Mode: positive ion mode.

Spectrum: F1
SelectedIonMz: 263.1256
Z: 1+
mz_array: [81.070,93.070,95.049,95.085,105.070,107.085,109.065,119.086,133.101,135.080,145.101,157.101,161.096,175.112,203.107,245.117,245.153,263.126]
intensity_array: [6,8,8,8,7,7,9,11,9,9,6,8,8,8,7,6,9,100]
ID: Composition C13H20NaO4+; not identified further. This ion alone may not settle the call. Estimated probability 0.96. RT 199 s.
Peaks: m/z 81.070 C6H9+; m/z 93.070 C7H9+; m/z 95.049 C6H7O+; m/z 95.085 C7H11+; m/z 105.070 C8H9+; m/z 107.085 C8H11+; m/z 109.065 C7H9O+; m/z 119.086 C9H11+; m/z 145.101 C11H13+; m/z 157.101 C12H13+; m/z 161.096 C11H13O+; m/z 175.112 C12H15O+ loss of CH5NaO3; m/z 203.107 C13H15O2+ loss of H5NaO2; m/z 263.126 precursor

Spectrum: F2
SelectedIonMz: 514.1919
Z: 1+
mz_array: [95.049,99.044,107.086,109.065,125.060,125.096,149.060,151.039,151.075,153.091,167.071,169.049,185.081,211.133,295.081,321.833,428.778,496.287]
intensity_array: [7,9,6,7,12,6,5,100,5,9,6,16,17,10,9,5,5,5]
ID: Likely formula C23H28O12 ([M+NH4]+, ion C23H32NO12+). Class: Tannins. Estimated probability 0.99. RT 200 s.
Candidates for C23H28O12 [M+NH4]+, with the chance of each: COc1cc(C(=O)OCC2OC(Oc3cc(OC)c(OC)c(OC)c3)C(O)C(O)C2O)ccc1O (7%); COc1cc(C(=O)OCC2OC(OC3OC=CC4CC5OC5(CO)C43)C(O)C(O)C2O)ccc1O (in silico) (4%); COc1cc(C(=O)OCC2OC(OC3OC=CC4(O)CC5OC5(C)C34)C(O)C(O)C2O)ccc1O (3%); COc1cc(C(=O)OCC2OC(Oc3c(OC)cc(CO)cc3OC)C(O)C(O)C2O)ccc1O (in silico) (3%); none of these (83%)
Peaks: m/z 95.049 C6H7O+; m/z 99.044 C5H7O2+; m/z 107.086 C8H11+; m/z 109.065 C7H9O+; m/z 125.060 C7H9O2+; m/z 149.060 C9H9O2+; m/z 151.039 C8H7O3+; m/z 151.075 C9H11O2+; m/z 153.091 C9H13O2+; m/z 167.071 C9H11O3+; m/z 169.049 C8H9O4+; m/z 185.081 C9H13O4+; m/z 211.133 C12H19O3+; m/z 295.081 C14H15O7+

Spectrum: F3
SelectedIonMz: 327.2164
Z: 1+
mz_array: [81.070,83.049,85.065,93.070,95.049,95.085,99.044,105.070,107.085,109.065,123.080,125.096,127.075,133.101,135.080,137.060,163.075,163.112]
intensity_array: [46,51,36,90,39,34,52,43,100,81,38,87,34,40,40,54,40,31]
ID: Level 3: related to the [M+H]+ ion of Sterebin A, CC(=O)C=CC1C(C)(O)C(O)C(O)C2C(C)(C)CCCC21C, with +O (+15.9949 Da). Likely C18H30O5, observed as [M+H]+. The link is tentative. RT 201 s.
Peaks: m/z 81.070 C6H9+; m/z 83.049 C5H7O+; m/z 85.065 C5H9O+; m/z 93.070 C7H9+; m/z 95.049 C6H7O+; m/z 95.085 C7H11+; m/z 99.044 C5H7O2+; m/z 105.070 C8H9+; m/z 107.085 C8H11+; m/z 109.065 C7H9O+; m/z 127.075 C7H11O2+; m/z 137.060 C8H9O2+; m/z 163.112 C11H15O+

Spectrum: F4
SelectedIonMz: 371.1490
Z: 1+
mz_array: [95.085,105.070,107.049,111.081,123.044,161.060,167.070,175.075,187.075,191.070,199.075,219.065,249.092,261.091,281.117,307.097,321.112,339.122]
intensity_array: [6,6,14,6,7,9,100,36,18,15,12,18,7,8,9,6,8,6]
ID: Best ion formula, uncertain: C21H23O6+. Estimated probability 0.88. RT 203 s.
Peaks: m/z 95.085 C7H11+; m/z 105.070 C8H9+; m/z 107.049 C7H7O+; m/z 111.081 C7H11O+; m/z 123.044 C7H7O2+; m/z 161.060 C10H9O2+; m/z 167.070 C9H11O3+; m/z 175.075 C11H11O2+; m/z 187.075 C12H11O2+; m/z 191.070 C11H11O3+; m/z 199.075 C13H11O2+; m/z 219.065 C12H11O4+; m/z 261.091 C18H13O2+; m/z 281.117 C18H17O3+ loss of C3H6O3; m/z 307.097 C19H15O4+ loss of C2H8O2; m/z 321.112 C20H17O4+ loss of CH6O2; m/z 339.122 C20H19O5+ loss of CH4O

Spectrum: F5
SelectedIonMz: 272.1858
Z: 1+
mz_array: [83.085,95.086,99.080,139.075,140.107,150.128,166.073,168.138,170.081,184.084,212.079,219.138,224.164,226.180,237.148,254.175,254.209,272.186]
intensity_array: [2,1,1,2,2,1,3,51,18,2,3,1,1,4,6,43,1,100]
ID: Composition C14H26NO4+; not identified further. Estimated probability 0.98. RT 210 s.
Peaks: m/z 139.075 C8H11O2+; m/z 168.138 C10H18NO+; m/z 170.081 C8H12NO3+; m/z 226.180 C13H24NO2+ loss of CH2O2; m/z 237.148 C14H21O3+ loss of H2O + NH3; m/z 254.175 C14H24NO3+ loss of H2O; m/z 272.186 precursor

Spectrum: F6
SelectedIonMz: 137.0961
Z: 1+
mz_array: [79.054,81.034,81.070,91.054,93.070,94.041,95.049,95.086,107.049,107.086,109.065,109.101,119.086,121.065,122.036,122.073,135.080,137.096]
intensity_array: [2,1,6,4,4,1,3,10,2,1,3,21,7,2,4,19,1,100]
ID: Composition C9H13O+; not identified further. Estimated probability 1.00. RT 215 s.
Peaks: m/z 79.054 C6H7+ loss of C3H6O; m/z 81.034 C5H5O+ loss of C4H8; m/z 81.070 C6H9+ loss of C3H4O; m/z 91.054 C7H7+ loss of C2H6O; m/z 93.070 C7H9+ loss of C2H4O; m/z 95.049 C6H7O+ loss of C3H6; m/z 95.086 C7H11+ loss of C2H2O; m/z 107.049 C7H7O+ loss of C2H6; m/z 107.086 C8H11+ loss of CH2O; m/z 109.065 C7H9O+ loss of C2H4; m/z 109.101 C8H13+ loss of CO; m/z 119.086 C9H11+ loss of H2O; m/z 121.065 C8H9O+ loss of CH4; m/z 122.073 C8H10O+•; m/z 137.096 precursor

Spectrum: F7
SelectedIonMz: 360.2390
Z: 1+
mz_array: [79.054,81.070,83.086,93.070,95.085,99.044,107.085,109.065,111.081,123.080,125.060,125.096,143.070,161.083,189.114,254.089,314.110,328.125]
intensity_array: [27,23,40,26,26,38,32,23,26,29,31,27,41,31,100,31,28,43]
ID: Composition C18H34NO6+; not identified further. Estimated probability 0.99. RT 220 s.
Peaks: m/z 79.054 C6H7+; m/z 81.070 C6H9+; m/z 83.086 C6H11+; m/z 93.070 C7H9+; m/z 95.085 C7H11+; m/z 99.044 C5H7O2+; m/z 107.085 C8H11+; m/z 109.065 C7H9O+; m/z 111.081 C7H11O+; m/z 125.060 C7H9O2+; m/z 143.070 C7H11O3+; m/z 161.083 C10H11NO+•; m/z 189.114 C12H15NO+•

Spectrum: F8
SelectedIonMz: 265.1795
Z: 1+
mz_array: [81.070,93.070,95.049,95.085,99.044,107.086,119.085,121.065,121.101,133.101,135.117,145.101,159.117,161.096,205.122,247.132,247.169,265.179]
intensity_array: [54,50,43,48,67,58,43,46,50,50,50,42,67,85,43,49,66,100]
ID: Composition C16H25O3+; not identified further. Estimated probability 1.00. RT 222 s.
Peaks: m/z 81.070 C6H9+; m/z 93.070 C7H9+; m/z 95.049 C6H7O+; m/z 95.085 C7H11+; m/z 99.044 C5H7O2+; m/z 107.086 C8H11+; m/z 119.085 C9H11+; m/z 121.065 C8H9O+; m/z 135.117 C10H15+; m/z 145.101 C11H13+; m/z 159.117 C12H15+; m/z 161.096 C11H13O+; m/z 205.122 C13H17O2+ loss of C3H8O; m/z 247.169 C16H23O2+ loss of H2O; m/z 265.179 precursor

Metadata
Study organism: Homo sapiens
Instrument: Q Exactive
Study design: Surface swabs from homes were collected with ethanol-moistened swabs and extracted with ethanol to characterise the chemistry of the indoor human habitat. Runs are swab samples from surfaces plus solvent blanks.
Preparation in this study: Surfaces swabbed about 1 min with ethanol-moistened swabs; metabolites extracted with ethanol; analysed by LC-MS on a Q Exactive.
Material: surface swab
Extract: ethanol
Setting: house
Study: Homechem LCMS data
Keywords: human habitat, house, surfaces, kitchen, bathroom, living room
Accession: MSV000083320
